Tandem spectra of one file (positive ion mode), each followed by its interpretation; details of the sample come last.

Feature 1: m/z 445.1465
99.1003 <1>
123.0435 <2> C7H7O2+
163.0391 <1> C9H7O3+
218.0550 <5> C10H11NaO4+•
248.0654 <12> C11H13NaO5+•
249.0732 <3> C11H14NaO5+
275.1271 <2> C16H19O4+
415.1362 <14> C20H24NaO8+ loss of CH2O
426.8384 <1>
445.1467 <100> C21H26NaO9+ precursor
Best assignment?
Ion C21H26NaO9+, likely [M+Na]+ of C21H26O9; structure open. Confidence 0.94. Retention time: 2.9 min.
Chance of each structure for C21H26O9 [M+Na]+: COc1cc(C(O)C(CO)Oc2c(OC)cc(C(=O)CCO)cc2OC)ccc1O: 0.51; not listed: 0.49

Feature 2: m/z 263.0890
81.0701 <7> C6H9+
95.0855 <5> C7H11+
99.0438 <7> C5H7O2+
109.0648 <5> C7H9O+
121.0648 <5> C8H9O+
135.0804 <5> C9H11O+
205.0859 <7> C12H13O3+ loss of H3NaO2
231.0628 <100> C11H12NaO4+ loss of CH4O
245.1167 <5>
263.0891 <82> C12H16NaO5+ precursor
Which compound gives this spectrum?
Ion C12H16NaO5+, likely [M+Na]+ of C12H16O5; structure open. Confidence 0.93. Retention time: 3.6 min.

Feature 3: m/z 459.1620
89.0597 <12> C4H9O2+
133.0853 <6> C6H13O3+
137.0596 <3>
203.0677 <2>
217.0477 <4>
232.0705 <100> C11H13NaO4+•
233.0763 <9>
249.0732 <2>
250.0818 <2>
459.1638 <74> C22H28NaO9+ precursor
What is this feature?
Ion C22H28NaO9+, likely [M+Na]+ of C22H28O9; structure open. Confidence 0.95. Retention time: 3.3 min.
Chance of each structure for C22H28O9 [M+Na]+: COc1cc(C(O)C(CO)Oc2c(OC)cc(C=CCO)cc2OC)cc(OC)c1O: 0.49; not listed: 0.51

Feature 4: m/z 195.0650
107.0491 <18> C7H7O+ loss of C3H4O3
133.0279 <33> C8H5O2+ loss of C2H6O2
135.0439 <56> C8H7O2+ loss of C2H4O2
136.0471 <33>
149.0599 <23> C9H9O2+ loss of CH2O2
150.0313 <25> C8H6O3+•
153.0544 <20> C8H9O3+ loss of C2H2O
165.0547 <100> C9H9O3+ loss of CH2O
177.0544 <22> C10H9O3+ loss of H2O
195.0648 <24> C10H11O4+ precursor
Identity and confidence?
Ion C10H11O4+, likely [M+H]+ of C10H10O4; structure open. Confidence 0.80. Retention time: 0.7 min.

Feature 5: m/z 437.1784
81.0701 <11> C6H9+
105.0700 <8> C8H9+
117.0698 <31> C9H9+
131.0855 <16> C10H11+
133.1009 <14> C10H13+
157.1012 <11> C12H13+
175.1120 <21> C12H15O+
257.1147 <8> C14H18NaO3+
317.1355 <28> C16H22NaO5+
377.1571 <100> C18H26NaO7+ loss of C2H4O2
Best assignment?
Ion C20H30NaO9+, likely [M+Na]+ of C20H30O9; structure open. Confidence 0.97. Retention time: 4.5 min.

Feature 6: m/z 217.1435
55.0547 <66> C4H7+
57.0340 <26> C3H5O+
69.0701 <19> C5H9+
79.0544 <37> C6H7+
81.0700 <20> C6H9+
83.0856 <38> C6H11+
97.1012 <100> C7H13+
107.0854 <36> C8H11+
125.0961 <56> C8H13O+ loss of C3H8O3
217.1422 <89> C11H21O4+ precursor
Best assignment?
The ion is C11H21O4+. Confidence 1.00. Retention time: 4.2 min.

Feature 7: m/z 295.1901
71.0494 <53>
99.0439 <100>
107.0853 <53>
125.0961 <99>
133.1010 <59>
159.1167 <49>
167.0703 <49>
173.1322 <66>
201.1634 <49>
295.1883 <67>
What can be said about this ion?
Unknown. Retention time: 3.4 min.

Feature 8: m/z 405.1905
107.0490 <5> C7H7O+
131.0491 <6> C9H7O+
133.0647 <4>
151.0753 <3>
161.0596 <8> C10H9O2+
163.0753 <19> C10H11O2+
167.0702 <100> C9H11O3+
181.0858 <6> C10H13O3+
193.0857 <23> C11H13O3+
355.1541 <4>
Which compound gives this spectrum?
The ion is C22H29O7+. Confidence 1.00. Retention time: 3.2 min.

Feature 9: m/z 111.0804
55.0184 <15> C3H3O+ loss of C4H8
55.0547 <82> C4H7+ loss of C3H4O
69.0702 <14> C5H9+ loss of C2H2O
70.9421 <37>
83.0492 <17> C5H7O+ loss of C2H4
83.0856 <59> C6H11+ loss of CO
88.9524 <29>
93.0698 <14> C7H9+ loss of H2O
106.9629 <13>
111.0805 <100> C7H11O+ precursor
Identity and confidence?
The ion is C7H11O+. Confidence 1.00. Retention time: 1.8 min.

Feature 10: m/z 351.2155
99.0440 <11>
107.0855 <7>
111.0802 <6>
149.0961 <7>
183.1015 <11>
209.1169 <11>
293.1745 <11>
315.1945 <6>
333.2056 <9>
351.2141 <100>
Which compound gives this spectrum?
No confident match or formula. Retention time: 4.2 min.

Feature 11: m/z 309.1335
71.0494 <12> C4H7O+
99.0440 <34> C5H7O2+
99.0805 <13> C6H11O+
105.0335 <19> C7H5O+
125.0963 <12> C8H13O+
137.0961 <12> C9H13O+
143.0704 <25> C7H11O3+
149.0598 <100> C9H9O2+
273.1848 <15>
291.1952 <35>
What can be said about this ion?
Ion C16H21O6+, likely [M+H]+ of C16H20O6; structure open. Class: Benzene and substituted derivatives. Confidence 0.96. Retention time: 4.5 min.
Chance of each structure for C16H20O6 [M+H]+: CC(=O)CCC(=O)OCCOCCOC(=O)c1ccccc1 (in silico): 0.21; not listed: 0.79

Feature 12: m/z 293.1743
71.0494 <41> C4H7O+
107.0855 <30> C8H11+
123.0803 <47> C8H11O+
125.0597 <30> C7H9O2+
125.0960 <42> C8H13O+
127.1117 <36> C8H15O+
149.0963 <31> C10H13O+
163.1117 <27> C11H15O+
275.1988 <28>
293.1733 <100> C17H25O4+ precursor
Best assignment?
The ion is C17H25O4+. Confidence 0.98. Retention time: 3.6 min.

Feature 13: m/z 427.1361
59.0496 <2> C3H7O+
60.0446 <1>
85.0648 <2> C5H9O+
125.0382 <1>
230.0550 <26> C11H11NaO4+•
232.0711 <13> C11H13NaO4+•
278.7592 <1>
279.2863 <1>
427.1363 <100> C21H24NaO8+ precursor
Best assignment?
Ion C21H24NaO8+, likely [M+Na]+ of C21H24O8; structure open. Confidence 0.95. Retention time: 3.6 min.
Chance of each structure for C21H24O8 [M+Na]+: armaosigenin, COc1cc(C(O)C(CO)Oc2c(OC)cc(C=CC=O)cc2OC)ccc1O: 0.06; COC(=O)C=Cc1ccc(OC(CO)C(O)c2ccc(O)c(OC)c2)c(OC)c1: 0.04; not listed: 0.90

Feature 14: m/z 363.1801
81.0700 <4> C6H9+
83.0858 <4> C6H11+
149.0234 <44> C8H5O3+
193.0495 <50> C10H9O4+
229.1222 <6> C15H17O2+
257.1171 <17> C16H17O3+
275.1280 <9> C16H19O4+ loss of C4H8O2
301.1434 <5> C18H21O4+ loss of C2H6O2
319.1541 <52> C18H23O5+ loss of C2H4O
363.1797 <100> C20H27O6+ precursor
Which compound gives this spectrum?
The ion is C20H27O6+. Confidence 0.99. Retention time: 4.6 min.

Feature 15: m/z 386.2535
99.0441 <38> C5H7O2+
125.0960 <56> C8H13O+
183.1014 <20> C10H15O3+
189.1277 <23> C13H17O+
195.1016 <17> C11H15O3+
209.1169 <16> C12H17O3+
223.1324 <20> C13H19O3+
315.1960 <24> C20H27O3+ loss of H9NO3
333.2055 <71> C20H29O4+ loss of 2 H2O + NH3
351.2165 <100> C20H31O5+ loss of H2O + NH3
Identity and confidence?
Best ion formula, uncertain: C20H36NO6+. Confidence 0.85. Retention time: 4.3 min.

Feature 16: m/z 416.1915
83.0856 <7> C6H11+
89.0597 <23> C4H9O2+
99.0441 <11> C5H7O2+
105.0335 <9> C7H5O+
125.0959 <9> C8H13O+
149.0598 <100> C9H9O2+
175.0958 <6> C8H15O4+
189.0762 <6> C8H13O5+
193.0860 <8> C11H13O3+
233.1027 <10> C10H17O6+
Annotation?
Ion C19H30NO9+, likely [M+NH4]+ of C19H26O9; structure open. Confidence 0.95. Retention time: 4.3 min.
Chance of each structure for C19H26O9 [M+NH4]+: O=C(CCC(=O)OCCOCCOC(=O)c1ccccc1)OCCOCCO (in silico): 0.21; not listed: 0.79

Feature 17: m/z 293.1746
83.0492 <56> C5H7O+
95.0854 <23> C7H11+
99.0805 <27> C6H11O+
123.0802 <26> C8H11O+
125.0597 <91> C7H9O2+
149.0960 <31> C10H13O+
151.1120 <23> C10H15O+
153.0910 <47> C9H13O2+
163.1117 <25> C11H15O+
293.1736 <100> C17H25O4+ precursor
Best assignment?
The ion is C17H25O4+. Confidence 0.99. Retention time: 4.2 min.

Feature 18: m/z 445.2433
55.0548 <26> C4H7+
67.0546 <50> C5H7+
83.0857 <33> C6H11+
97.1013 <71> C7H13+
109.1012 <96> C8H13+
125.0963 <95> C8H13O+
155.1068 <29> C9H15O2+
173.1172 <100> C9H17O3+
189.1120 <94> C9H17O4+
227.1275 <42> C12H19O4+
Which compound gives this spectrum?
Ion C22H37O9+, likely [M+H]+ of C22H36O9; structure open. Confidence 0.72. Retention time: 4.3 min.

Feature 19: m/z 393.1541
73.0287 <39> C3H5O2+
125.0597 <66> C7H9O2+
149.0597 <5> C9H9O2+
151.0390 <100> C8H7O3+
151.0760 <5> C9H11O2+
154.8066 <5>
171.1937 <4>
179.0703 <55> C10H11O3+
197.0808 <95> C10H13O4+
293.9254 <5>
Annotation?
The ion is C20H25O8+. Class: Organooxygen compounds. Confidence 1.00. Retention time: 2.7 min.

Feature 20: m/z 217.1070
55.0547 <78> C4H7+
57.0339 <30> C3H5O+
79.0544 <34> C6H7+
81.0700 <19> C6H9+
83.0856 <40> C6H11+
97.1011 <100> C7H13+
107.0855 <37> C8H11+
125.0960 <53> C8H13O+ loss of C2H4O4
155.0702 <54>
217.1070 <30> C10H17O5+ precursor
Which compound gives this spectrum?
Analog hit: Azelaic acid | O=C(O)CCCCCCCC(=O)O | [M+H]+ | delta +27.9949 | +CO. That gives C10H16O5 ([M+H]+). Treat the relationship as a lead only. Retention time: 2.8 min.

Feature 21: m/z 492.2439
91.0543 <13> C7H7+
95.0492 <42> C6H7O+
105.0698 <12> C8H9+
117.0699 <100> C9H9+
129.0699 <11> C10H9+
131.0856 <20> C10H11+
133.1011 <24> C10H13+
157.1012 <24> C12H13+
175.1117 <81> C12H15O+
235.1328 <22> C14H19O3+
What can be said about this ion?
Ion C22H38NO11+, likely [M+NH4]+ of C22H34O11; structure open. Confidence 0.88. Retention time: 4.5 min.

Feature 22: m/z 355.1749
91.0542 <22> C7H7+
95.0491 <40> C6H7O+
105.0699 <22> C8H9+
117.0699 <65> C9H9+
129.0697 <17> C10H9+
131.0855 <40> C10H11+
133.1012 <50> C10H13+
157.1013 <24> C12H13+
175.1118 <86> C12H15O+
235.1329 <100> C14H19O3+
Annotation?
Ion C18H27O7+, likely [M+H]+ of C18H26O7; structure open. Confidence 0.96. Retention time: 4.5 min.

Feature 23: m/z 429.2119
83.0857 <14> C6H11+
93.0699 <18> C7H9+
97.1012 <37> C7H13+
111.0803 <15> C7H11O+
125.0961 <39> C8H13O+
139.0752 <100> C8H11O2+
167.0702 <51> C9H11O3+
189.1122 <26> C9H17O4+
227.1278 <15> C12H19O4+
429.2107 <27> C21H33O9+ precursor
Which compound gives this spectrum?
The ion is C21H33O9+. Confidence 0.95. Retention time: 4.0 min.

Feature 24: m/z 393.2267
99.0443 <20> C5H7O2+
123.0805 <19> C8H11O+
127.1116 <21> C8H15O+
149.0964 <18> C10H13O+
205.1221 <19> C13H17O2+
259.1329 <83> C16H19O3+
277.1436 <23> C16H21O4+
317.1750 <26> C19H25O4+ loss of C3H8O2
375.2168 <23> C22H31O5+ loss of H2O
393.2247 <100> C22H33O6+ precursor
Which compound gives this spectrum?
The ion is C22H33O6+. This ion alone may not settle the call. Confidence 0.96. Retention time: 4.6 min.

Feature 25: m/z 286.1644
101.0596 <16> C5H9O2+
125.0596 <100> C7H9O2+
127.0752 <24> C7H11O2+
129.0547 <12> C6H9O3+
139.0752 <13> C8H11O2+
205.1226 <10> C13H17O2+ loss of CH7NO3
209.1171 <35> C12H17O3+ loss of C2H7NO2
233.1167 <12> C14H17O3+ loss of 2 H2O + NH3
251.1278 <75> C14H19O4+ loss of H2O + NH3
269.1382 <79> C14H21O5+ loss of NH3
Which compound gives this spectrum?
Ion C14H24NO5+, likely [M+NH4]+ of C14H20O5; structure open. Confidence 0.99. Retention time: 3.2 min.
Chance of each structure for C14H20O5 [M+NH4]+: CC1(C2CCC(C3(C)CCC(=O)O3)O2)CCC(=O)O1: 0.47; not listed: 0.53

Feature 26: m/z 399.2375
67.0546 <26> C5H7+
81.0700 <19> C6H9+
83.0857 <37> C6H11+
95.0856 <15> C7H11+
97.1012 <36> C7H13+
109.1012 <100> C8H13+
123.1168 <17> C9H15+
125.0960 <39> C8H13O+
189.1120 <27> C9H17O4+
399.2395 <48> C21H35O7+ precursor
What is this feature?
The ion is C21H35O7+. Confidence 0.94. Retention time: 4.8 min.

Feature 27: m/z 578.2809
81.0700 <16> C6H9+
95.0492 <71> C6H7O+
117.0699 <21> C9H9+
121.0648 <15> C8H9O+
131.0855 <18> C10H11+
143.0855 <100> C11H11+
159.1169 <28> C12H15+
183.1168 <29> C14H15+
201.1273 <88> C14H17O+
261.1492 <20> C16H21O3+
Annotation?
Ion C26H44NO13+, likely [M+NH4]+ of C26H40O13; structure open. Confidence 0.95. Retention time: 4.8 min.

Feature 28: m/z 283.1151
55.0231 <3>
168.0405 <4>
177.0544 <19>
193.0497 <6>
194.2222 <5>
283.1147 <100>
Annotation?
No confident match or formula. Retention time: 0.6 min.

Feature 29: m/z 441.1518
59.0496 <12> C3H7O+
81.0701 <2> C6H9+
107.0852 <2> C8H11+
115.0756 <6> C6H11O2+
117.0911 <3> C6H13O2+
125.0961 <3> C8H13O+
189.1110 <2>
197.0789 <2> C8H14NaO4+
225.1105 <3> C10H18NaO4+
441.1523 <100> C22H26NaO8+ precursor
Which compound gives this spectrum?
The ion is C22H26NaO8+. Confidence 0.91. Retention time: 4.3 min.

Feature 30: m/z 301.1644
79.0544 <22> C6H7+
93.0699 <32> C7H9+
121.1011 <95> C9H13+
135.1168 <35> C10H15+
139.1116 <52> C9H15O+
145.1011 <23> C11H13+
163.1116 <63> C11H15O+
227.1271 <29> C12H19O4+ loss of C3H6O2
245.1382 <100> C12H21O5+ loss of C3H4O
301.1644 <55> C15H25O6+ precursor
What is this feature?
The ion is C15H25O6+. Confidence 0.99. Retention time: 3.3 min.

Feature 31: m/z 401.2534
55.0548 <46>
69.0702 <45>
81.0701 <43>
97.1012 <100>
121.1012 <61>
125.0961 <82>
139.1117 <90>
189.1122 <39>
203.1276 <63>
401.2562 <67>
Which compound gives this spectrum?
Unassigned. Retention time: 4.7 min.

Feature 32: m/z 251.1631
81.0701 <6> C6H9+
93.0699 <7> C7H9+
95.0856 <5> C7H11+
99.0440 <6>
107.0855 <9> C8H11+
123.0802 <6> C8H11O+
133.1009 <6> C10H13+
175.1112 <7> C12H15O+ loss of C3H8O2
233.1530 <16> C15H21O2+ loss of H2O
251.1621 <100> C15H23O3+ precursor
What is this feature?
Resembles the [M+H-2H2O]+ spectrum of Dihydroartemisinin (CC1CCC2C(C)C(O)OC3OC4(C)CCC1C32OO4, m/z 249.1485); the precursor differs by +H2. Ion formula C15H23O3+. The formula is firmer than the structure. Retention time: 4.1 min.

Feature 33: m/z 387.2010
55.0547 <22> C4H7+
69.0702 <29> C5H9+
83.0857 <100> C6H11+
111.0804 <48> C7H11O+
125.0961 <19> C8H13O+
143.0703 <29> C7H11O3+
157.0859 <19> C8H13O3+
175.0965 <58> C8H15O4+
213.1121 <17> C11H17O4+
387.2025 <35> C19H31O8+ precursor
What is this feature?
Best ion formula, uncertain: C19H31O8+. Confidence 0.88. Retention time: 4.1 min.

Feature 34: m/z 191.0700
91.0542 <6> C7H7+
105.0699 <4> C8H9+ loss of C3H2O3
107.0856 <4> C8H11+ loss of C3O3
131.0854 <7>
133.1012 <7>
145.1012 <7>
147.0440 <80> C9H7O2+ loss of C2H4O
162.0674 <5>
173.1325 <5>
191.0702 <100> C11H11O3+ precursor
What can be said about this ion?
The ion is C11H11O3+. Confidence 1.00. Retention time: 4.3 min.

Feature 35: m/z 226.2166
55.0547 <3> C4H7+
67.0545 <3> C5H7+
81.0700 <3> C6H9+
97.1011 <6> C7H13+
107.0855 <3> C8H11+
109.1011 <2> C8H13+
125.0960 <10> C8H13O+
135.0802 <2>
189.1116 <6>
226.2166 <100> C14H28NO+ precursor
Best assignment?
The ion is C14H28NO+. Confidence 0.97. Retention time: 4.9 min.

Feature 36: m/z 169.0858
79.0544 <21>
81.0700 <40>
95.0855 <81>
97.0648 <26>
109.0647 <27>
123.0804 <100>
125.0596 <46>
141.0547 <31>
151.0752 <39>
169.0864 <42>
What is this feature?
No confident match or formula. Retention time: 2.5 min.

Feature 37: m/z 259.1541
57.0340 <18> C3H5O+
69.0702 <30> C5H9+
81.0700 <31> C6H9+
93.0699 <25> C7H9+
97.0647 <17> C6H9O+
97.1012 <28> C7H13+
121.1011 <77> C9H13+
139.1117 <100> C9H15O+
203.1276 <93> C10H19O4+ loss of C3H4O
259.1528 <76> C13H23O5+ precursor
What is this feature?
Best ion formula, uncertain: C13H23O5+. Confidence 0.88. Retention time: 3.6 min.
Chance of each structure for C13H22O5 [M+H]+: 10-(oxiran-2-ylmethoxy)-10-oxodecanoic acid, O=C(O)CCCCCCCCC(=O)OCC1CO1: 0.25; not listed: 0.75

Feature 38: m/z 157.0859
55.0547 <70> C4H7+
56.9652 <18>
69.0702 <51> C5H9+ loss of C3H4O3
83.0857 <100> C6H11+ loss of C2H2O3
93.0699 <9> C7H9+ loss of CH2O2 + H2O
97.0648 <25> C6H9O+ loss of C2H4O2
111.0805 <12> C7H11O+ loss of CH2O2
115.9636 <10>
125.0026 <34>
142.0776 <27>
What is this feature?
The ion is C8H13O3+. May be an in-source fragment. Confidence 1.00. Retention time: 2.7 min.

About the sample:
Mass spectrometer: Q Exactive
Study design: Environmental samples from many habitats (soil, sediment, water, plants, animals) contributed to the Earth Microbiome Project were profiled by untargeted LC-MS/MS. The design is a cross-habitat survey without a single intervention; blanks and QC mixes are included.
Run type: blank
Method: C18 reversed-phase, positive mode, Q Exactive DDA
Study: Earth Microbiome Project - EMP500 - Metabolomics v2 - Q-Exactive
